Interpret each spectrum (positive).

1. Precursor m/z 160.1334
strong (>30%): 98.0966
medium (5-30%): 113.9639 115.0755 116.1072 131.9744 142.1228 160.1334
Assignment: The ion is C8H18NO2+. Estimated probability 1.00. Elutes at 0.5 min.
Peak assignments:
  160.1334 C8H18NO2+ (precursor)
  142.1228 C8H16NO+ loss of H2O
  116.1072 C6H14NO+ loss of C2H4O
  115.0755 C6H11O2+ loss of C2H7N
  98.0966 C6H12N+ loss of C2H6O2

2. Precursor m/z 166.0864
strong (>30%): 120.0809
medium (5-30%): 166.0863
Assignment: [M+H]+ of Phenylalanine (C9H11NO2); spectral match. NC(Cc1ccccc1)C(=O)O. Elutes at 1.4 min.
Peak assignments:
  166.0863 C9H12NO2+ (precursor)
  120.0809 C8H10N+ loss of CH2O2

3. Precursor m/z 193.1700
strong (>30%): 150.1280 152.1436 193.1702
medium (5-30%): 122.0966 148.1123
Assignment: Tentative composition C12H21N2+. Estimated probability 0.86. Elutes at 0.9 min.
Peak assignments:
  193.1702 C12H21N2+ (precursor)
  152.1436 C10H18N+ loss of C2H3N
  150.1280 C10H16N+ loss of C2H5N
  148.1123 C10H14N+ loss of C2H7N
  122.0966 C8H12N+ loss of C4H9N

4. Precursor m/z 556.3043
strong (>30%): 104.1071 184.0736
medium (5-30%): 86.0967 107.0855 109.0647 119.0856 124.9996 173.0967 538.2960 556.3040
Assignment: The ion is C28H47NO8P+. Estimated probability 0.99. Elutes at 8.3 min.
Peak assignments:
  556.3040 C28H47NO8P+ (precursor)
  184.0736 C5H15NO4P+
  173.0967 C12H13O+
  124.9996 C2H6O4P+
  119.0856 C9H11+
  109.0647 C7H9O+
  107.0855 C8H11+
  104.1071 C5H14NO+
  86.0967 C5H12N+

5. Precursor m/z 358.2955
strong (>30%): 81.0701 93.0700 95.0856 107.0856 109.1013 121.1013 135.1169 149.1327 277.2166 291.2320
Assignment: Likely formula C20H36O4 ([M+NH4]+, ion C20H40NO4+). Estimated probability 0.94. Elutes at 10.3 min.
Peak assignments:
  291.2320 C19H31O2+ loss of CH9NO2
  277.2166 C18H29O2+ loss of C2H11NO2
  149.1327 C11H17+
  135.1169 C10H15+
  121.1013 C9H13+
  109.1013 C8H13+
  107.0856 C8H11+
  95.0856 C7H11+
  93.0700 C7H9+
  81.0701 C6H9+

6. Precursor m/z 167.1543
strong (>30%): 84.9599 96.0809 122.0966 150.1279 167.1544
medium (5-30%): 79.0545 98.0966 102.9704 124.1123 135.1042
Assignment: The ion is C10H19N2+. Estimated probability 1.00. Elutes at 2.0 min.
Peak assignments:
  167.1544 C10H19N2+ (precursor)
  150.1279 C10H16N+ loss of NH3
  135.1042 C9H13N+•
  124.1123 C8H14N+ loss of C2H5N
  122.0966 C8H12N+ loss of C2H7N
  98.0966 C6H12N+ loss of C4H7N
  96.0809 C6H10N+ loss of C4H9N
  79.0545 C6H7+ loss of C4H12N2

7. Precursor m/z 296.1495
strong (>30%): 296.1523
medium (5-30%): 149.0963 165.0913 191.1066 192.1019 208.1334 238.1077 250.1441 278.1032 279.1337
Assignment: Unassigned. Elutes at 3.2 min.

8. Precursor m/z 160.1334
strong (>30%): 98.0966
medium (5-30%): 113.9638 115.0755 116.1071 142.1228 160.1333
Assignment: The ion is C8H18NO2+. Estimated probability 1.00. Elutes at 1.3 min.
Peak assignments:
  160.1333 C8H18NO2+ (precursor)
  142.1228 C8H16NO+ loss of H2O
  116.1071 C6H14NO+ loss of C2H4O
  115.0755 C6H11O2+ loss of C2H7N
  98.0966 C6H12N+ loss of C2H6O2

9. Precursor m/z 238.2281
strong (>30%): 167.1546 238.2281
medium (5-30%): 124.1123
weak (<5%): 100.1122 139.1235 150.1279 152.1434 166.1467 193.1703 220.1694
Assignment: The ion is C14H28N3+. Estimated probability 0.92. Elutes at 0.5 min.
Peak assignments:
  238.2281 C14H28N3+ (precursor)
  193.1703 C12H21N2+ loss of C2H7N
  167.1546 C10H19N2+ loss of C4H9N
  152.1434 C10H18N+ loss of C4H10N2
  150.1279 C10H16N+ loss of C4H12N2
  139.1235 C8H15N2+ loss of C6H13N
  124.1123 C8H14N+
  100.1122 C6H14N+

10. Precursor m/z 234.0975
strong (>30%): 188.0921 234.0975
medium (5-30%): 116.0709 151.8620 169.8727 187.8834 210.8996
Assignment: Likely formula C9H15NO6 ([M+H]+, ion C9H16NO6+). Likely class: Carboxylic acids and derivatives. Estimated probability 0.96. Elutes at 11.7 min.
Peak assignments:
  234.0975 C9H16NO6+ (precursor)
  188.0921 C8H14NO4+ loss of CH2O2
  116.0709 C5H10NO2+
Possible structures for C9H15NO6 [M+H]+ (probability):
  2-[bis(1-carboxyethyl)amino]propanoic acid, CC(C(=O)O)N(C(C)C(=O)O)C(C)C(=O)O, p=0.11
  2-[[(1S)-1-carboxyethyl]amino]hexanedioic acid, CC(NC(CCCC(=O)O)C(=O)O)C(=O)O, p=0.08
  none of these, p=0.81

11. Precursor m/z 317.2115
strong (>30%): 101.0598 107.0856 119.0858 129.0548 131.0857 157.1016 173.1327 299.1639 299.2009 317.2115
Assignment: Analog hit: Dehydroepiandrosterone | CC12CCC3C(CC=C4CC(O)CCC43C)C1CCC2=O | [M+H-H2O]+ | delta +46.0055 | +CH2O2. That gives C20H29O3+. The formula is firmer than the structure. Elutes at 9.7 min.
Peak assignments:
  317.2115 C20H29O3+ (precursor)
  299.2009 C20H27O2+ loss of H2O
  173.1327 C13H17+
  157.1016 C12H13+
  131.0857 C10H11+
  119.0858 C9H11+
  107.0856 C8H11+
  101.0598 C5H9O2+

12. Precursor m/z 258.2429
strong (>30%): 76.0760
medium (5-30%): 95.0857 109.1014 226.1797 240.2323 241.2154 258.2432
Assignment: [M+H]+, C15H31NO2, CCCCCCCCCCCC(=O)NCC(C)O, Lauric isopropanolamide [level 2] Branching and double-bond position are not determined by this spectrum. Elutes at 9.9 min.
Peak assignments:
  258.2432 C15H32NO2+ (precursor)
  240.2323 C15H30NO+ loss of H2O
  109.1014 C8H13+
  95.0857 C7H11+
  76.0760 C3H10NO+

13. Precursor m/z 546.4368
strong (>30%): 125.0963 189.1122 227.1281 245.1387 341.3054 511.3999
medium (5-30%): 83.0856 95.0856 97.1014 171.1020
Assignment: Tentative composition C30H60NO7+. Elutes at 11.3 min.
Peak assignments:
  511.3999 C30H55O6+ loss of H2O + NH3
  341.3054 C21H41O3+
  245.1387 C12H21O5+
  227.1281 C12H19O4+
  189.1122 C9H17O4+
  171.1020 C9H15O3+
  125.0963 C8H13O+
  97.1014 C7H13+
  95.0856 C7H11+
  83.0856 C6H11+

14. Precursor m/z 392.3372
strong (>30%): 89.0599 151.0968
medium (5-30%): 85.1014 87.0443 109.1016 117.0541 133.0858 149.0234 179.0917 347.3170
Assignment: Tentative composition C21H46NO5+. Estimated probability 0.67. Elutes at 10.8 min.
Peak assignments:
  347.3170 C20H43O4+ loss of CH3NO
  179.0917 C7H15O5+
  151.0968 C6H15O4+
  117.0541 C5H9O3+
  109.1016 C8H13+
  87.0443 C4H7O2+
  85.1014 C6H13+
Possible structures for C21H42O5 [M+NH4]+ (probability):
  CCCCCCCCCCCCCCOCCOCCOCCOC=O (in silico), p=0.16
  none of these, p=0.84

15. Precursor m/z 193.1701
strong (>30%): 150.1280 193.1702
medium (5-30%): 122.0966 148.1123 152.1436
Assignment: Tentative composition C12H21N2+. Estimated probability 0.86. Elutes at 0.5 min.
Peak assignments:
  193.1702 C12H21N2+ (precursor)
  152.1436 C10H18N+ loss of C2H3N
  150.1280 C10H16N+ loss of C2H5N
  148.1123 C10H14N+ loss of C2H7N
  122.0966 C8H12N+ loss of C4H9N

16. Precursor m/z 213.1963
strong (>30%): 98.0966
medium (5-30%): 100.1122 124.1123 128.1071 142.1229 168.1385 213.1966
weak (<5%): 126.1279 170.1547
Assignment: Likely formula C12H24N2O ([M+H]+, ion C12H25N2O+). Estimated probability 0.82. Elutes at 1.2 min.
Peak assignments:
  213.1966 C12H25N2O+ (precursor)
  170.1547 C10H20NO+ loss of C2H5N
  168.1385 C10H18NO+ loss of C2H7N
  142.1229 C8H16NO+ loss of C4H9N
  128.1071 C7H14NO+ loss of C5H11N
  126.1279 C8H16N+ loss of C4H9NO
  124.1123 C8H14N+ loss of C4H11NO
  100.1122 C6H14N+
  98.0966 C6H12N+

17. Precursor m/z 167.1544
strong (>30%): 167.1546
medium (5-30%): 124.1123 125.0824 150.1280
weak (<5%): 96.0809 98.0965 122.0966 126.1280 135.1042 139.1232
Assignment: The ion is C10H19N2+. Estimated probability 0.99. Elutes at 10.9 min.
Peak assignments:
  167.1546 C10H19N2+ (precursor)
  150.1280 C10H16N+ loss of NH3
  139.1232 C8H15N2+ loss of C2H4
  126.1280 C8H16N+ loss of C2H3N
  124.1123 C8H14N+ loss of C2H5N
  122.0966 C8H12N+ loss of C2H7N
  98.0965 C6H12N+ loss of C4H7N
  96.0809 C6H10N+ loss of C4H9N

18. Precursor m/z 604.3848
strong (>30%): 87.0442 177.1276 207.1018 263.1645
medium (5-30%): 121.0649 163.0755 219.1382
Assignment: The ion is C34H54NO8+. Likely class: Benzene and substituted derivatives. Estimated probability 0.98. Elutes at 10.3 min.
Peak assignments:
  263.1645 C16H23O3+
  219.1382 C14H19O2+
  207.1018 C12H15O3+
  177.1276 C12H17O+
  163.0755 C10H11O2+
  121.0649 C8H9O+
  87.0442 C4H7O2+

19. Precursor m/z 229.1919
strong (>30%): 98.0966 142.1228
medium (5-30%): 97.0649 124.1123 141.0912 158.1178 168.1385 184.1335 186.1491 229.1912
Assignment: The ion is C12H25N2O2+. Estimated probability 0.93. Elutes at 0.5 min.
Peak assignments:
  229.1912 C12H25N2O2+ (precursor)
  186.1491 C10H20NO2+ loss of C2H5N
  184.1335 C10H18NO2+ loss of C2H7N
  168.1385 C10H18NO+ loss of C2H7NO
  158.1178 C8H16NO2+ loss of C4H9N
  142.1228 C8H16NO+ loss of C4H9NO
  141.0912 C8H13O2+ loss of C4H12N2
  124.1123 C8H14N+
  98.0966 C6H12N+
  97.0649 C6H9O+

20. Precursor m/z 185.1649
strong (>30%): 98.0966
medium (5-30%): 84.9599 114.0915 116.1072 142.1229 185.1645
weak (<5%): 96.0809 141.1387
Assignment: The ion is C10H21N2O+. Estimated probability 1.00. Elutes at 1.2 min.
Peak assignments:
  185.1645 C10H21N2O+ (precursor)
  142.1229 C8H16NO+ loss of C2H5N
  141.1387 C8H17N2+ loss of C2H4O
  116.1072 C6H14NO+ loss of C4H7N
  114.0915 C6H12NO+ loss of C4H9N
  98.0966 C6H12N+ loss of C4H9NO
  96.0809 C6H10N+ loss of C4H11NO

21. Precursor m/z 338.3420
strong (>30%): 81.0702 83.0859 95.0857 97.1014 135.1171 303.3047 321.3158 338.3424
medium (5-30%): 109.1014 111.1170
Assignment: The ion is C22H44NO+. Estimated probability 1.00. Elutes at 11.6 min.
Peak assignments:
  338.3424 C22H44NO+ (precursor)
  321.3158 C22H41O+ loss of NH3
  303.3047 C22H39+ loss of H2O + NH3
  135.1171 C10H15+
  111.1170 C8H15+
  109.1014 C8H13+
  97.1014 C7H13+
  95.0857 C7H11+
  83.0859 C6H11+
  81.0702 C6H9+

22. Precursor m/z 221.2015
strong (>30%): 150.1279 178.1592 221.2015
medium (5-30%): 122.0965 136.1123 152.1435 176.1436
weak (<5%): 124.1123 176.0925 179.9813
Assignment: The ion is C14H25N2+. Estimated probability 0.99. Elutes at 0.8 min.
Peak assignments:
  221.2015 C14H25N2+ (precursor)
  178.1592 C12H20N+ loss of C2H5N
  176.1436 C12H18N+ loss of C2H7N
  152.1435 C10H18N+ loss of C4H7N
  150.1279 C10H16N+ loss of C4H9N
  136.1123 C9H14N+ loss of C5H11N
  124.1123 C8H14N+ loss of C6H11N
  122.0965 C8H12N+ loss of C6H13N

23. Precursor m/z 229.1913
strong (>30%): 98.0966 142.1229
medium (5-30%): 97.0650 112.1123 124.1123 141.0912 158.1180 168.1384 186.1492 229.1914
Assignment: The ion is C12H25N2O2+. Estimated probability 0.93. Elutes at 0.9 min.
Peak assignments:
  229.1914 C12H25N2O2+ (precursor)
  186.1492 C10H20NO2+ loss of C2H5N
  168.1384 C10H18NO+ loss of C2H7NO
  158.1180 C8H16NO2+ loss of C4H9N
  142.1229 C8H16NO+ loss of C4H9NO
  141.0912 C8H13O2+ loss of C4H12N2
  124.1123 C8H14N+
  112.1123 C7H14N+
  98.0966 C6H12N+
  97.0650 C6H9O+

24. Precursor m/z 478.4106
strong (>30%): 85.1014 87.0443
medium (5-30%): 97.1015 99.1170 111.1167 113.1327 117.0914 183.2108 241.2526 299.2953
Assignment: Level 4: C26H52O6 | [M+NH4]+. Elutes at 11.8 min.
Peak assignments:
  299.2953 C19H39O2+
  241.2526 C16H33O+
  183.2108 C13H27+
  117.0914 C6H13O2+
  113.1327 C8H17+
  111.1167 C8H15+
  99.1170 C7H15+
  97.1015 C7H13+
  87.0443 C4H7O2+
  85.1014 C6H13+

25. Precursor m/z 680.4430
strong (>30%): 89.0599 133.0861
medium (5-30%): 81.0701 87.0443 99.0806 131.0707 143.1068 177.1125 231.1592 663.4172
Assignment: Likely formula C30H62O15 ([M+NH4]+, ion C30H66NO15+). Estimated probability 0.97. Elutes at 5.5 min.
Peak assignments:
  663.4172 C30H63O15+ loss of NH3
  231.1592 C12H23O4+
  177.1125 C8H17O4+
  143.1068 C8H15O2+
  133.0861 C6H13O3+
  131.0707 C6H11O3+
  99.0806 C6H11O+
  89.0599 C4H9O2+
  87.0443 C4H7O2+
  81.0701 C6H9+
Possible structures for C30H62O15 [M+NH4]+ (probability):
  CCC(COCCOCCOCCOCCO)(COCCOCCOCCOCCO)COCCOCCOCCOCCO (in silico), p=0.10
  OCCOCCOCCOCCOCCOCCOCCCCOCCOCCOCCOCCOCCOCCOCCO, p=0.04
  none of these, p=0.86

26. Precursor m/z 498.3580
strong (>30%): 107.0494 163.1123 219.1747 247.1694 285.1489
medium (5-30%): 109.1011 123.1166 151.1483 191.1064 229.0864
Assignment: The ion is C31H48NO4+. Estimated probability 0.98. Elutes at 11.1 min.
Peak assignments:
  285.1489 C18H21O3+
  247.1694 C16H23O2+
  229.0864 C14H13O3+
  219.1747 C15H23O+
  191.1064 C12H15O2+
  163.1123 C11H15O+
  151.1483 C11H19+
  123.1166 C9H15+
  109.1011 C8H13+
  107.0494 C7H7O+

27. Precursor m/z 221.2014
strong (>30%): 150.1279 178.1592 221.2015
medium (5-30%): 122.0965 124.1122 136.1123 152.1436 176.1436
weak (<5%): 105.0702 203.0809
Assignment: The ion is C14H25N2+. Estimated probability 0.99. Elutes at 1.2 min.
Peak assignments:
  221.2015 C14H25N2+ (precursor)
  178.1592 C12H20N+ loss of C2H5N
  176.1436 C12H18N+ loss of C2H7N
  152.1436 C10H18N+ loss of C4H7N
  150.1279 C10H16N+ loss of C4H9N
  136.1123 C9H14N+ loss of C5H11N
  124.1122 C8H14N+ loss of C6H11N
  122.0965 C8H12N+ loss of C6H13N
  105.0702 C8H9+

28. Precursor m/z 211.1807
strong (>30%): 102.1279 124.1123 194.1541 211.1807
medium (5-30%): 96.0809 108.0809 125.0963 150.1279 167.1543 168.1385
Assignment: Tentative composition C12H23N2O+. Estimated probability 0.82. Elutes at 0.8 min.
Peak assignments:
  211.1807 C12H23N2O+ (precursor)
  194.1541 C12H20NO+ loss of NH3
  168.1385 C10H18NO+ loss of C2H5N
  167.1543 C10H19N2+ loss of C2H4O
  150.1279 C10H16N+ loss of C2H7NO
  125.0963 C8H13O+ loss of C4H10N2
  124.1123 C8H14N+ loss of C4H9NO
  108.0809 C7H10N+
  102.1279 C6H16N+
  96.0809 C6H10N+

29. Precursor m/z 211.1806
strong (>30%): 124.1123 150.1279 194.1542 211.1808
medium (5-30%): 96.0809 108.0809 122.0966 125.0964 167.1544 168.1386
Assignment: Tentative composition C12H23N2O+. Estimated probability 0.82. Elutes at 1.2 min.
Peak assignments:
  211.1808 C12H23N2O+ (precursor)
  194.1542 C12H20NO+ loss of NH3
  168.1386 C10H18NO+ loss of C2H5N
  167.1544 C10H19N2+ loss of C2H4O
  150.1279 C10H16N+ loss of C2H7NO
  125.0964 C8H13O+ loss of C4H10N2
  124.1123 C8H14N+ loss of C4H9NO
  122.0966 C8H12N+ loss of C4H11NO
  108.0809 C7H10N+
  96.0809 C6H10N+

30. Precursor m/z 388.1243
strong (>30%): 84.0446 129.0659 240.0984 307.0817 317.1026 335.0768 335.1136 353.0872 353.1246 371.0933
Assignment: The ion is C16H22NO10+. Estimated probability 0.98. Elutes at 2.2 min.
Peak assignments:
  353.0872 C16H17O9+ loss of H2O + NH3
  335.0768 C16H15O8+ loss of 2 H2O + NH3
  307.0817 C15H15O7+ loss of CH7NO3

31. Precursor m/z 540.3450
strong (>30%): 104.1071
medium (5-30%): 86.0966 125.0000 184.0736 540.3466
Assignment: The ion is C29H51NO6P+. Estimated probability 0.96. Elutes at 9.7 min.
Peak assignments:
  540.3466 C29H51NO6P+ (precursor)
  184.0736 C5H15NO4P+
  125.0000 C2H6O4P+
  104.1071 C5H14NO+
  86.0966 C5H12N+

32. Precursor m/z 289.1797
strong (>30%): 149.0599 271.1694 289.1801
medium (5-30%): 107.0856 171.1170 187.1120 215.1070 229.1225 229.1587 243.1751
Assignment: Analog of 3,8,12,16-tetramethyl-7,18-dioxatricyclo[13.3.0.06,8]octadeca-2,11,15-trien-17-one (CC1=CCCC2(C)OC2CCC(C)=CC2OC(=O)C(C)=C2CC1); mass difference -28.0313, -C2H4. So [M+H]+ of C18H24O3. The scaffold is a hypothesis. Elutes at 9.3 min.
Peak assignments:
  289.1801 C18H25O3+ (precursor)
  271.1694 C18H23O2+ loss of H2O
  243.1751 C17H23O+ loss of CH2O2
  229.1587 C16H21O+ loss of C2H4O2
  171.1170 C13H15+
  149.0599 C9H9O2+
  107.0856 C8H11+

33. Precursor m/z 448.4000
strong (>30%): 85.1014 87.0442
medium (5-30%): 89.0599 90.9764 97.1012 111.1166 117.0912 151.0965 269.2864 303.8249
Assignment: Formula only (level 4): C25H50O5, [M+NH4]+. Elutes at 12.3 min.
Peak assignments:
  151.0965 C6H15O4+
  117.0912 C6H13O2+
  111.1166 C8H15+
  97.1012 C7H13+
  87.0442 C4H7O2+
  85.1014 C6H13+

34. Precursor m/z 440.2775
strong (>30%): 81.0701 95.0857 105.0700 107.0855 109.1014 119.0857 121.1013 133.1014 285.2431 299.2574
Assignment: Level 3: LPE 15:0 | C20H42NO7P | [M+H]+. Elutes at 9.5 min.
Peak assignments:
  285.2431 C17H33O3+
  133.1014 C10H13+
  121.1013 C9H13+
  119.0857 C9H11+
  109.1014 C8H13+
  107.0855 C8H11+
  105.0700 C8H9+
  95.0857 C7H11+
  81.0701 C6H9+

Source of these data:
Source given for the study: Ocean Environmental Samples
Acquired on: Q Exactive
Method: Q Exactive
Study: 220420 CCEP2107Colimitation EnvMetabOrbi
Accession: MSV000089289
